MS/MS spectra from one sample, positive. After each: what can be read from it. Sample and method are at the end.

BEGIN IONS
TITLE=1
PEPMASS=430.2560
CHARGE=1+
133.086 34
116.079 45
115.075 999 C6H11O2+
89.060 103 C4H9O2+
71.086 216 C5H11+
69.070 37
59.049 72 C3H7O+
57.070 162 C4H9+
END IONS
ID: Likely formula C18H37O8P ([M+NH4]+, ion C18H41NO8P+). Class: Organic phosphoric acids and derivatives. This ion alone may not settle the call. Observed at 385 s.

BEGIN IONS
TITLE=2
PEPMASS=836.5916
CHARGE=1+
836.593 51 C40H86NO16+ (precursor)
273.242 49 C16H33O3+
229.216 66 C14H29O2+
221.138 38
177.112 191 C8H17O4+
175.096 30
141.164 37
133.086 519 C6H13O3+
131.070 42 C6H11O3+
130.086 52
117.091 110 C6H13O2+
89.060 999 C4H9O2+
87.044 153 C4H7O2+
85.101 235 C6H13+
83.085 31
73.065 96 C4H9O+
71.086 210 C5H11+
END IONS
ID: Likely formula C40H82O16 ([M+NH4]+, ion C40H86NO16+). Class: Organooxygen compounds. Observed at 388 s.
Structure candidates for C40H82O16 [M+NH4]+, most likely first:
- CCCCCCCCCCOCCOCCOCCOCCOCCOCCOCCOCCOCCOCCOCCOCCOCCOCCOCCO (0.43)
- something else (0.57)

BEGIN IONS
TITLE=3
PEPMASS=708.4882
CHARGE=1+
708.492 156 C36H70NO12+ (precursor)
691.462 125 C36H67O12+ loss of NH3
321.242 73 C20H33O3+
277.216 330 C18H29O2+
233.190 250 C16H25O+
221.138 41 C10H21O5+
177.112 232 C8H17O4+
175.097 68 C8H15O4+
165.091 103 C10H13O2+
149.096 52 C10H13O+
147.080 117 C10H11O+
133.086 695 C6H13O3+
131.070 96 C6H11O3+
130.086 58
121.065 160 C8H9O+
89.060 999 C4H9O2+
87.044 239 C4H7O2+
57.070 447 C4H9+
END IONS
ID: Composition C36H70NO12+; not identified further. Class: Benzene and substituted derivatives. Observed at 398 s.

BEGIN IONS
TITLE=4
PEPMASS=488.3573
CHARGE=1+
488.364 83
472.336 103
471.331 616 C26H47O7+ loss of NH3
360.209 82
359.206 764 C18H31O7+
277.216 365
233.190 237 C16H25O+
209.117 134 C12H17O3+
177.112 211
165.091 424 C10H13O2+
147.080 118 C10H11O+
133.086 705
121.065 451 C8H9O+
105.033 75 C7H5O+
93.070 129 C7H9+
89.060 999
87.044 77 C4H7O2+
57.070 528 C4H9+
END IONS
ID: Composition C26H50NO7+; not identified further. Class: Benzene and substituted derivatives. Observed at 401 s.

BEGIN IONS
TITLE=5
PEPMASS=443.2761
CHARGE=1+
399.250 65 C18H40O7P+ loss of C2H4O
343.188 35
299.161 135 C12H28O6P+
243.099 31
199.073 192 C6H16O5P+
145.122 470 C8H17O2+
143.010 31
130.086 34
101.096 142 C6H13O+
98.984 38
89.060 999 C4H9O2+
83.085 65 C6H11+
73.065 43 C4H9O+
57.070 240 C4H9+
55.055 74 C4H7+
END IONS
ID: Likely formula C20H43O8P ([M+H]+, ion C20H44O8P+). Class: Organic phosphoric acids and derivatives. Observed at 404 s.
Structure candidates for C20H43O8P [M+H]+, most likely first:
- CCCCOCCOCCOP(=O)(OCCOCCCC)OCCOCCCC (in silico) (0.09)
- CCCCOCCOCCOP(=O)(OCCCC)OCCOCCOCCCC (in silico) (0.08)
- something else (0.83)

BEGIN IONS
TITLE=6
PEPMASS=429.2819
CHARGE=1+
429.282 999 C21H42NaO7+ (precursor)
372.281 11
371.276 70 C19H40NaO5+ loss of C2H2O2
310.282 28
309.279 88 C20H37O2+
133.086 8 C6H13O3+
121.101 7 C9H13+
109.101 10 C8H13+
107.085 7 C8H11+
97.101 10 C7H13+
95.085 11 C7H11+
89.060 16 C4H9O2+
85.101 7 C6H13+
83.085 12 C6H11+
81.070 11 C6H9+
71.086 12 C5H11+
69.070 11 C5H9+
57.070 11 C4H9+
END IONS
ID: Likely formula C21H42O7 ([M+Na]+, ion C21H42NaO7+). This ion alone may not settle the call. Observed at 417 s.

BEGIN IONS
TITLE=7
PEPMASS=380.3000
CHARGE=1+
363.310 332
363.272 171 C19H39O6+ loss of NH3
339.157 323
209.102 409 C8H17O6+
195.123 364 C8H19O5+
191.091 222 C8H15O5+
163.096 862 C7H15O4+
147.102 430 C7H15O3+
142.939 177
133.086 315 C6H13O3+
103.075 293 C5H11O2+
103.039 832 C4H7O3+
89.060 999 C4H9O2+
87.044 524 C4H7O2+
85.101 432 C6H13+
71.086 534 C5H11+
59.049 444 C3H7O+
57.070 687 C4H9+
END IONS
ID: Likely formula C19H38O6 ([M+NH4]+, ion C19H42NO6+). Class: Carboxylic acids and derivatives. Observed at 417 s.
Structure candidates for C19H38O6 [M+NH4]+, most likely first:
- 2-[2-[2-(2-undecoxyethoxy)ethoxy]ethoxy]acetic acid, CCCCCCCCCCCOCCOCCOCCOCC(=O)O (0.41)
- something else (0.59)

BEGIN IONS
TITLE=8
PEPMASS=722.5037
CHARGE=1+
705.481 72 C37H69O12+ loss of NH3
335.258 59 C21H35O3+
291.231 251 C19H31O2+
247.205 197 C17H27O+
184.073 109 C9H12O4+•
177.112 215 C8H17O4+
175.097 58 C8H15O4+
165.091 81 C10H13O2+
147.080 84 C10H11O+
133.086 665 C6H13O3+
131.070 98 C6H11O3+
130.086 66
121.065 118 C8H9O+
89.060 999 C4H9O2+
87.044 243 C4H7O2+
85.101 233 C6H13+
71.086 372 C5H11+
57.070 151 C4H9+
END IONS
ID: Composition C37H72NO12+; not identified further. Class: Phenol ethers. Observed at 420 s.

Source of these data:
Source given for the study: built environment
Acquired on: Q Exactive
Material: linoleum surface swab
Method: C18 positive ESI Q Exactive Plus
Extract: 50% ethanol
Setting: research building
Surface location: floor_Office
Dataset: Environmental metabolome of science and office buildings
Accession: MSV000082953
